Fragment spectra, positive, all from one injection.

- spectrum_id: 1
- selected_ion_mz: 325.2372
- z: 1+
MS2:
43.0537 → 332 (C3H7+)
55.0536 → 999 (C4H7+)
57.0694 → 353 (C4H9+)
67.0537 → 684 (C5H7+)
69.0695 → 869 (C5H9+)
79.0536 → 366 (C6H7+)
81.0693 → 431 (C6H9+)
83.0850 → 317 (C6H11+)
93.0695 → 379 (C7H9+)
95.0850 → 294 (C7H11+)
//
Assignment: Composition C19H33O4+; not identified further. Confidence 0.99. Retention time: 225 s.

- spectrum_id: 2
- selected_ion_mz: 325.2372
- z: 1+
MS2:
57.0691 → 690 (C4H9+)
69.0693 → 639 (C5H9+)
81.0696 → 999 (C6H9+)
83.0854 → 819 (C6H11+)
95.0848 → 926 (C7H11+)
97.0641 → 515 (C6H9O+)
109.1009 → 718 (C8H13+)
135.1163 → 628 (C10H15+)
149.1322 → 584 (C11H17+)
325.2355 → 638 (C19H33O4+ (precursor))
//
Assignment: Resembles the [M+H-H2O]+ spectrum of MG 16:1 (m/z 311.2581); the precursor differs by +O -H2. Ion formula C19H33O4+. Likely change: CH2 oxidized to a carbonyl. The formula is firmer than the structure. Retention time: 228 s.

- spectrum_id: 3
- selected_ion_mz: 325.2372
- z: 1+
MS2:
43.0537 → 374 (C3H7+)
55.0536 → 999 (C4H7+)
57.0696 → 335 (C4H9+)
67.0536 → 366 (C5H7+)
69.0694 → 952 (C5H9+)
79.0534 → 229 (C6H7+)
81.0691 → 317 (C6H9+)
83.0853 → 226 (C6H11+)
93.0690 → 277 (C7H9+)
95.0852 → 375 (C7H11+)
//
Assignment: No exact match. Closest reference: Prostaglandin H1, CCCCCC(O)C=CC1C2CC(OO2)C1CCCCCCC(=O)O ([M+H-H2O]+ 337.2373), shifted by -12.0000 (-C). Ion formula C19H33O4+. The formula is firmer than the structure. Retention time: 228 s.

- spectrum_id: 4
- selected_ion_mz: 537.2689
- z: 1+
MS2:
99.0801 → 350 (C6H11O+)
143.0851 → 704 (C11H11+)
161.0953 → 412 (C11H13O+)
189.0903 → 399 (C12H13O2+)
217.0853 → 533 (C13H13O3+)
231.1017 → 690 (C14H15O3+)
259.0955 → 578 (C15H15O4+)
277.1063 → 999 (C15H17O5+)
361.1639 → 293 (C20H25O6+)
477.2468 → 635 (C26H37O8+)
//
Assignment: C28H41O10+; most likely C28H40O10 as [M+H]+. No structure assigned. Confidence 0.96. Retention time: 230 s.

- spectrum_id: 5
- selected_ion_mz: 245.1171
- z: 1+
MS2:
105.0684 → 100 (C8H9+)
133.1006 → 229 (C10H13+)
156.0927 → 288 (C12H12+•)
157.1004 → 999 (C12H13+)
171.1157 → 359 (C13H15+)
181.1004 → 212 (C14H13+)
189.1267 → 104 (C13H17O+)
199.1116 → 196 (C14H15O+)
227.1059 → 434 (C15H15O2+)
245.1180 → 344 (C15H17O3+ (precursor))
//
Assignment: Composition C15H17O3+; not identified further. Confidence 1.00. Retention time: 231 s.

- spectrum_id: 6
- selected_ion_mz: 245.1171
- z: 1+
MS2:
43.0172 → 388 (C2H3O+)
133.1007 → 333 (C10H13+)
141.0687 → 231 (C11H9+)
142.0768 → 966 (C11H10+•)
145.1008 → 394 (C11H13+)
155.0856 → 196 (C12H11+)
156.0923 → 999 (C12H12+•)
157.1010 → 795 (C12H13+)
171.1164 → 232 (C13H15+)
181.1011 → 630 (C14H13+)
//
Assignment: Composition C15H17O3+; not identified further. Confidence 1.00. Retention time: 231 s.

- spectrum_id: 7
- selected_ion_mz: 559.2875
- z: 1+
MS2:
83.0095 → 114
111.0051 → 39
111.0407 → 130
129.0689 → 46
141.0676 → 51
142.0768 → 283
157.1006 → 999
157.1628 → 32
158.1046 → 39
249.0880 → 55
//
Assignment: No confident match or formula. Retention time: 233 s.

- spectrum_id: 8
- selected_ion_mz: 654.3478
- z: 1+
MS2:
143.0851 → 112 (C11H11+)
231.1006 → 82 (C14H15O3+)
259.0963 → 150 (C15H15O4+)
277.1077 → 133 (C15H17O5+)
347.1479 → 123 (C19H23O6+)
447.2002 → 119 (C24H31O8+)
477.2485 → 999 (C26H37O8+)
478.2515 → 81
537.2696 → 333 (C28H41O10+)
577.3007 → 100 (C31H45O10+)
//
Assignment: C33H52NO12+; most likely C33H48O12 as [M+NH4]+. No structure assigned. Confidence 0.94. Retention time: 234 s.
Structure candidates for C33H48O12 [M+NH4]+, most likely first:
CC=C(C)C(=O)OC1C(C)=C2C(C1OC(=O)CCCCCC)C(C)(OC(C)=O)CC(OC(=O)CCC)C1(O)C2OC(=O)C1(C)O (in silico) (0.13)
CC=C(C)C(=O)OC1C(C)=C2C(C1OC(=O)CCCCCCC)C(C)(OC(C)=O)CC(OC(=O)CC)C1(O)C2OC(=O)C1(C)O (0.07)
CC=C(C)C(=O)OC1C(C)=C2C(C1OC(=O)CCCCC)C(C)(OC(C)=O)CC(OC(=O)CCC)C1(O)C2OC2OCOC21C (0.04)
not listed (0.76)

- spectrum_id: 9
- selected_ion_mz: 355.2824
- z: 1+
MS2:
81.0707 → 39 (C6H9+)
109.1003 → 49 (C8H13+)
151.1486 → 47 (C11H19+)
161.1313 → 56 (C12H17+)
197.1206 → 41
224.1341 → 50
245.2274 → 101 (C18H29+)
263.2369 → 169 (C18H31O+)
337.2739 → 179 (C21H37O3+)
355.2818 → 999 (C21H39O4+ (precursor))
//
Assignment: [M+H]+ of C21H38O4. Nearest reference: MG 18:2; the fit is partial. Double-bond position and branching are not determined. Retention time: 238 s.

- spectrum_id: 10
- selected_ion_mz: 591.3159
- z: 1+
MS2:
43.0172 → 154 (C2H3O+)
55.0539 → 839 (C4H7+)
57.0696 → 310 (C4H9+)
83.0490 → 999 (C5H7O+)
143.0853 → 262 (C11H11+)
161.0955 → 138 (C11H13O+)
171.0797 → 106 (C12H11O+)
189.0907 → 390 (C12H13O2+)
213.0913 → 197 (C14H13O2+)
231.1016 → 142 (C14H15O3+)
//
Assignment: Composition C32H47O10+; not identified further. Confidence 0.97. Retention time: 254 s.

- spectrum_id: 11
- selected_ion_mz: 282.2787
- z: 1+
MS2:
41.0379 → 375 (C3H5+)
43.0538 → 624 (C3H7+)
44.0125 → 110 (CH2NO+)
55.0537 → 999 (C4H7+)
57.0694 → 525 (C4H9+)
67.0537 → 161 (C5H7+)
69.0694 → 475 (C5H9+)
79.0536 → 96 (C6H7+)
81.0692 → 103 (C6H9+)
83.0854 → 171 (C6H11+)
//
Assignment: C18H36NO+; most likely C18H35NO as [M+H]+. No structure assigned. Confidence 0.96. Retention time: 268 s.

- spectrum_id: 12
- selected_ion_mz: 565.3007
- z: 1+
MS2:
43.0172 → 638 (C2H3O+)
57.0691 → 806 (C4H9+)
81.0692 → 366 (C6H9+)
123.1163 → 405 (C9H15+)
143.0845 → 999 (C11H11+)
147.0802 → 442 (C10H11O+)
160.0875 → 696 (C11H12O+•)
189.0904 → 845 (C12H13O2+)
199.0749 → 331 (C13H11O2+)
231.1007 → 569 (C14H15O3+)
//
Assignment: Composition C30H45O10+; not identified further. Confidence 0.99. Retention time: 274 s.

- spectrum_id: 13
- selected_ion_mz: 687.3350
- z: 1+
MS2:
237.0864 → 37 (C14H14NaO2+)
259.0950 → 39
277.1075 → 48 (C15H17O5+)
351.1940 → 42
369.1287 → 48
387.1408 → 98
527.2604 → 171
587.2841 → 90
627.3128 → 218 (C33H48NaO10+)
687.3340 → 999 (C35H52NaO12+ (precursor))
//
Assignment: C35H52NaO12+; most likely C35H52O12 as [M+Na]+. No structure assigned. Confidence 0.92. Retention time: 274 s.
Structure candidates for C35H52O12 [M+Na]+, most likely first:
CC=C(C)C(=O)OC1C(C)=C2C(C1OC(=O)CCCCCCC)C(C)(OC(C)=O)CC(OC(=O)C(C)CC)C1(O)C2OC(=O)C1(C)O (0.21)
CC=C(C)C(=O)OC1C(C)=C2C(C1OC(=O)CCCC(C)CC)C(C)(OC(C)=O)CC(OC(=O)C(C)CC)C1(O)C2OC(=O)C1(C)O (0.07)
CC=C(C)C(=O)OC1C(C)=C2C(C1OC(=O)CCCCC(C)C)C(C)(OC(C)=O)CC(OC(=O)C(C)CC)C1(O)C2OC(=O)C1(C)O (0.03)
not listed (0.69)

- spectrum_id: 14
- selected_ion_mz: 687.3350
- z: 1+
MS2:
161.0957 → 54 (C11H13O+)
231.1021 → 50 (C14H15O3+)
341.1342 → 40 (C18H22NaO5+)
351.1925 → 69
369.1300 → 56
483.2008 → 37 (C25H32NaO8+)
527.2625 → 155
587.2830 → 66
627.3138 → 212
687.3343 → 999 (C35H52NaO12+ (precursor))
//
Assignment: C35H52NaO12+; most likely C35H52O12 as [M+Na]+. No structure assigned. Class: Carboxylic acids and derivatives. Confidence 0.95. Retention time: 276 s.
Structure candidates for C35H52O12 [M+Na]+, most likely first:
CC=C(C)C(=O)OC1C(C)=C2C(C1OC(=O)CCCCCCC)C(C)(OC(C)=O)CC(OC(=O)C(C)CC)C1(O)C2OC(=O)C1(C)O (0.09)
CC=C(C)C(=O)OC1C(C)=C2C(C1OC(=O)CCCCC(C)CC)C(C)(OC(C)=O)CC(OC(=O)CCC)C1(O)C2OC(=O)C1(C)O (in silico) (0.08)
CC=C(C)C(=O)OC1C(C)=C2C(C1OC(=O)CCCC(C)CC)C(C)(OC(C)=O)CC(OC(=O)C(C)CC)C1(O)C2OC(=O)C1(C)O (0.05)
not listed (0.78)

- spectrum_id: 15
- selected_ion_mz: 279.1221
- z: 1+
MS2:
43.0536 → 569 (C3H7+)
55.0535 → 999 (C4H7+)
57.0693 → 951 (C4H9+)
69.0696 → 524 (C5H9+)
71.0849 → 322 (C5H11+)
83.0477 → 601 (C5H7O+)
83.0860 → 344 (C6H11+)
97.1004 → 426 (C7H13+)
149.0214 → 138
227.1565 → 149
//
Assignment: C15H19O5+; most likely C15H18O5 as [M+H]+. No structure assigned. Confidence 0.94. Retention time: 279 s.

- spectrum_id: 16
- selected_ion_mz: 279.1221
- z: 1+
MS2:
41.0376 → 174 (C3H5+)
43.0530 → 46 (C3H7+)
55.0534 → 999 (C4H7+)
57.0695 → 126 (C4H9+)
69.0697 → 204 (C5H9+)
71.0853 → 39
83.0859 → 107 (C6H11+)
//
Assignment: Composition C15H19O5+; not identified further. Confidence 0.99. Retention time: 279 s.

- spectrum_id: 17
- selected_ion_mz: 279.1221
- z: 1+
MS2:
43.0535 → 222 (C3H7+)
55.0541 → 646 (C4H7+)
57.0686 → 22
69.0676 → 121
83.0489 → 999 (C5H7O+)
83.0949 → 42
149.0217 → 61 (C8H5O3+)
151.0713 → 45
//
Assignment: C15H19O5+; most likely C15H18O5 as [M+H]+. No structure assigned. Confidence 0.94. Retention time: 281 s.

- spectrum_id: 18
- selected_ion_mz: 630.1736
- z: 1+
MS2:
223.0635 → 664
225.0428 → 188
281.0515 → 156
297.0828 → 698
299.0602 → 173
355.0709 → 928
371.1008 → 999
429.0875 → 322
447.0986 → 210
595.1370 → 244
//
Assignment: No annotation. Retention time: 287 s.

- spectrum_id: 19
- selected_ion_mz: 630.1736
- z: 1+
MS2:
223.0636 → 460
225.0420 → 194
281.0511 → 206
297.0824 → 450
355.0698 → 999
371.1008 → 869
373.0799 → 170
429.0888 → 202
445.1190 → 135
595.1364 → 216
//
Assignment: Unassigned. Retention time: 289 s.

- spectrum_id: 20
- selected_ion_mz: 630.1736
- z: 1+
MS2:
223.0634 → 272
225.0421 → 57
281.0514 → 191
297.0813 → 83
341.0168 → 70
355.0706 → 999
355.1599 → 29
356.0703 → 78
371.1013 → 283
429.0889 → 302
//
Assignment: Unknown. Retention time: 289 s.

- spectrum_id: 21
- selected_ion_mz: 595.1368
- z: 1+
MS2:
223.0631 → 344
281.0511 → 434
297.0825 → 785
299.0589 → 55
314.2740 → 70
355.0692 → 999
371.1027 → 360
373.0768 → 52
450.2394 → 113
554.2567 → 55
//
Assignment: Not annotated. Retention time: 289 s.

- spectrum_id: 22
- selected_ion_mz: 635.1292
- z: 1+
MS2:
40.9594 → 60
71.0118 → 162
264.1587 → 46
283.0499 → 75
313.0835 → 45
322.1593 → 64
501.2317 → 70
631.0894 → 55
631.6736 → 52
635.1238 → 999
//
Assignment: No annotation. Retention time: 295 s.

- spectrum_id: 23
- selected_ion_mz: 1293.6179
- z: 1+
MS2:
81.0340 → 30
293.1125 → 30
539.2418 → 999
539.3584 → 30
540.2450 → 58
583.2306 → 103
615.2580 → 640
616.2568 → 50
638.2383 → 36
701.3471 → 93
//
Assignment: Not annotated. Retention time: 295 s.

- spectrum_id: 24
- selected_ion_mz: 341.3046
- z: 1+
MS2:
41.0374 → 237 (C3H5+)
43.0538 → 831 (C3H7+)
55.0537 → 138 (C4H7+)
57.0327 → 263 (C3H5O+)
57.0692 → 999 (C4H9+)
67.0536 → 114 (C5H7+)
69.0694 → 121 (C5H9+)
71.0845 → 205 (C5H11+)
81.0694 → 72 (C6H9+)
95.0853 → 52 (C7H11+)
//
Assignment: Composition C21H41O3+; not identified further. Confidence 1.00. Retention time: 320 s.

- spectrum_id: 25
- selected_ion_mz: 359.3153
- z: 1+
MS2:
43.0543 → 344
57.0319 → 241
57.0691 → 999 (C4H9+)
71.0850 → 804 (C5H11+)
81.0693 → 520 (C6H9+)
83.0854 → 237 (C6H11+)
85.1013 → 292 (C6H13+)
95.0844 → 682 (C7H11+)
109.1004 → 351 (C8H13+)
341.3048 → 217 (C21H41O3+)
//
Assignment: Level 3: C21H42O4 | [M+H]+ | MG 18:0 or isomer. Retention time: 321 s.

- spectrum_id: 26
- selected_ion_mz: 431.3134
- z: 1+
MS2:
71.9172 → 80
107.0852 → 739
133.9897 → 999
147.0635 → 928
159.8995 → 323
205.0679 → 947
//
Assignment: No annotation. Retention time: 330 s.

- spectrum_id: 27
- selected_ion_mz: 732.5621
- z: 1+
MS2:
280.2625 → 38
552.4987 → 131 (C34H66NO4+)
570.5076 → 999 (C34H68NO5+)
570.5948 → 31
571.5101 → 58
732.5627 → 131 (C40H78NO10+ (precursor))
//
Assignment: [M+H]+ of HexCer 34:1;O4, C40H77NO10. Confidence 0.99. Retention time: 348 s.

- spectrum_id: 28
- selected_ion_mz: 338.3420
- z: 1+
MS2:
57.0694 → 778 (C4H9+)
69.0694 → 827 (C5H9+)
71.0852 → 366 (C5H11+)
81.0695 → 494 (C6H9+)
83.0850 → 999 (C6H11+)
95.0853 → 480 (C7H11+)
97.1008 → 657 (C7H13+)
100.0753 → 334 (C5H10NO+)
111.1163 → 378 (C8H15+)
135.1162 → 571 (C10H15+)
//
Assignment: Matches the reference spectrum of FA 22:1 amide: C22H43NO, ion [M+H]+. Retention time: 364 s.

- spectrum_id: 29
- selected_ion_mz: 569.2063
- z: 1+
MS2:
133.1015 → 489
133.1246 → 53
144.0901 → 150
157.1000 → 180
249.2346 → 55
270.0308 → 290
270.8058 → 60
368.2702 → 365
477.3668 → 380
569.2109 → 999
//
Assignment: Not annotated. Retention time: 372 s.

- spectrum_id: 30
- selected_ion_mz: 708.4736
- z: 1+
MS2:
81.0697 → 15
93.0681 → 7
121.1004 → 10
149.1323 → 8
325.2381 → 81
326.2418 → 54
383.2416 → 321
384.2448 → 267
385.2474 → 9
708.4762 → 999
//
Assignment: Unknown. Retention time: 373 s.

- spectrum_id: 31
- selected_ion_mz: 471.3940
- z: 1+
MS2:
57.0675 → 10
142.0640 → 15 (C10H8N+)
159.0921 → 63 (C10H11N2+)
160.0756 → 121 (C10H10NO+)
177.1017 → 96 (C10H13N2O+)
186.2230 → 17
226.2182 → 9
453.3857 → 107 (C30H49N2O+)
454.3882 → 9
471.3956 → 999 (C30H51N2O2+ (precursor))
//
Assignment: Level 3: C30H50N2O2 | [M+H]+ | N-arachinoyl-5-hydroxytryptamide or isomer | CCCCCCCCCCCCCCCCCCCC(=O)NCCc1c[nH]c2ccc(O)cc12 The spectrum does not place double bonds or branches. Retention time: 387 s.

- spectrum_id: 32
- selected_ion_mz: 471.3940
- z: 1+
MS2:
71.0839 → 52
84.0439 → 115 (C4H6NO+)
132.0813 → 105 (C9H10N+)
142.0660 → 52
159.0911 → 999 (C10H11N2+)
160.0752 → 360 (C10H10NO+)
177.1021 → 696 (C10H13N2O+)
295.3013 → 49
453.3841 → 374 (C30H49N2O+)
471.3963 → 181 (C30H51N2O2+ (precursor))
//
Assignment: [M+H]+ of C30H50N2O2. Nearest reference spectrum N-arachinoyl-5-hydroxytryptamide, C(CCCCCCCCCCCCCCCCCC)C(=O)NCCc1c[nH]c2ccc(O)cc12; the fit is partial, so an isomer is as likely. Branching and double-bond position are not determined by this spectrum. Retention time: 387 s.

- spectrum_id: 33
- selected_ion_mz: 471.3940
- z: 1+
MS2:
57.0332 → 12
130.0656 → 13 (C9H8N+)
132.0805 → 13 (C9H10N+)
159.0915 → 102 (C10H11N2+)
160.0750 → 58 (C10H10NO+)
177.1024 → 51 (C10H13N2O+)
378.3354 → 11
453.3838 → 146 (C30H49N2O+)
454.3877 → 8
471.3951 → 999 (C30H51N2O2+ (precursor))
//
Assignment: [M+H]+ of C30H50N2O2. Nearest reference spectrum N-arachinoyl-5-hydroxytryptamide, CCCCCCCCCCCCCCCCCCCC(=O)NCCc1c[nH]c2ccc(O)cc12; the fit is partial, so an isomer is as likely. Chain isomers are possible. Retention time: 389 s.

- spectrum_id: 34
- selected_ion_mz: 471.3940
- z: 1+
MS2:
57.0693 → 77 (C4H9+)
71.0853 → 99 (C5H11+)
130.0648 → 146 (C9H8N+)
132.0436 → 125 (C8H6NO+)
132.0814 → 207 (C9H10N+)
142.0652 → 187 (C10H8N+)
148.0746 → 62 (C9H10NO+)
159.0914 → 474 (C10H11N2+)
160.0753 → 999 (C10H10NO+)
161.0784 → 66
//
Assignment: Composition C30H51N2O2+; not identified further. Confidence 0.99. Retention time: 390 s.

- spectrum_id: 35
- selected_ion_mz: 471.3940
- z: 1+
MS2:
84.0449 → 21 (C4H6NO+)
109.1001 → 16 (C8H13+)
132.0814 → 12 (C9H10N+)
159.0909 → 198 (C10H11N2+)
160.0748 → 58 (C10H10NO+)
177.1018 → 65 (C10H13N2O+)
295.2997 → 24 (C20H39O+)
453.3824 → 107 (C30H49N2O+)
454.3889 → 18
471.3955 → 999 (C30H51N2O2+ (precursor))
//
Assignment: Level 3: C30H50N2O2 | [M+H]+ | N-arachinoyl-5-hydroxytryptamide or isomer | CCCCCCCCCCCCCCCCCCCC(=O)NCCc1c[nH]c2ccc(O)cc12 Chain, branch and double-bond positions are not determined. Retention time: 394 s.

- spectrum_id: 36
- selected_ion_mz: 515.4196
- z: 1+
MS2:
72.0451 → 69 (C3H6NO+)
94.0647 → 66 (C6H8N+)
148.0771 → 189
158.0590 → 357 (C10H8NO+)
164.0692 → 66 (C9H10NO2+)
176.0692 → 87 (C10H10NO2+)
394.3670 → 382 (C25H48NO2+)
487.4251 → 999 (C31H55N2O2+)
497.4099 → 272 (C32H53N2O2+)
515.4200 → 645 (C32H55N2O3+ (precursor))
//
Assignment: C32H55N2O3+; most likely C32H54N2O3 as [M+H]+. No structure assigned. Confidence 0.95. Retention time: 412 s.
Structure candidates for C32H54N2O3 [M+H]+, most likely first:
CCCCCCCCCCCCCCCCCCCCCC(=O)NCCc1c[nH]c2ccc(O)c(O)c12 (in silico) (0.15)
CCCCCCCCCCCCCCCCCCCCCC(=O)NCCc1c[nH]c2cc(O)c(O)cc12 (in silico) (0.05)
not listed (0.80)

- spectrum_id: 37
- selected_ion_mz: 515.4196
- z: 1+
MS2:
57.0690 → 150 (C4H9+)
72.0451 → 124 (C3H6NO+)
136.0751 → 128 (C8H10NO+)
148.0751 → 999 (C9H10NO+)
158.0602 → 508 (C10H8NO+)
340.3571 → 160 (C22H46NO+)
352.3570 → 208 (C23H46NO+)
394.3675 → 881 (C25H48NO2+)
487.4238 → 194 (C31H55N2O2+)
497.4092 → 135 (C32H53N2O2+)
//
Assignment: C32H55N2O3+; most likely C32H54N2O3 as [M+H]+. No structure assigned. Confidence 0.96. Retention time: 412 s.

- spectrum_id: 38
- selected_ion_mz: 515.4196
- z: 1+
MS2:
106.8594 → 64
146.0599 → 73 (C9H8NO+)
158.0597 → 133 (C10H8NO+)
323.3295 → 128 (C22H43O+)
394.3662 → 343 (C25H48NO2+)
394.7141 → 64
470.4008 → 45 (C31H52NO2+)
487.4259 → 999 (C31H55N2O2+)
497.4114 → 456 (C32H53N2O2+)
515.4196 → 314 (C32H55N2O3+ (precursor))
//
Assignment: C32H55N2O3+; most likely C32H54N2O3 as [M+H]+. No structure assigned. Confidence 0.95. Retention time: 414 s.
Structure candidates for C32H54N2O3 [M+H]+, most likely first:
CCCCCCCCCCCCCCCCCCCCCC(=O)NCCc1c[nH]c2ccc(O)c(O)c12 (in silico) (0.15)
CCCCCCCCCCCCCCCCCCCCCC(=O)NCCc1c[nH]c2cc(O)c(O)cc12 (in silico) (0.05)
not listed (0.80)

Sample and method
Source: Thapsia garganica
Preparation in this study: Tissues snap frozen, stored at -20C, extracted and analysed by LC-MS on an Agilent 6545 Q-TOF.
Dataset: Thapsia Chemical Defense
Keywords: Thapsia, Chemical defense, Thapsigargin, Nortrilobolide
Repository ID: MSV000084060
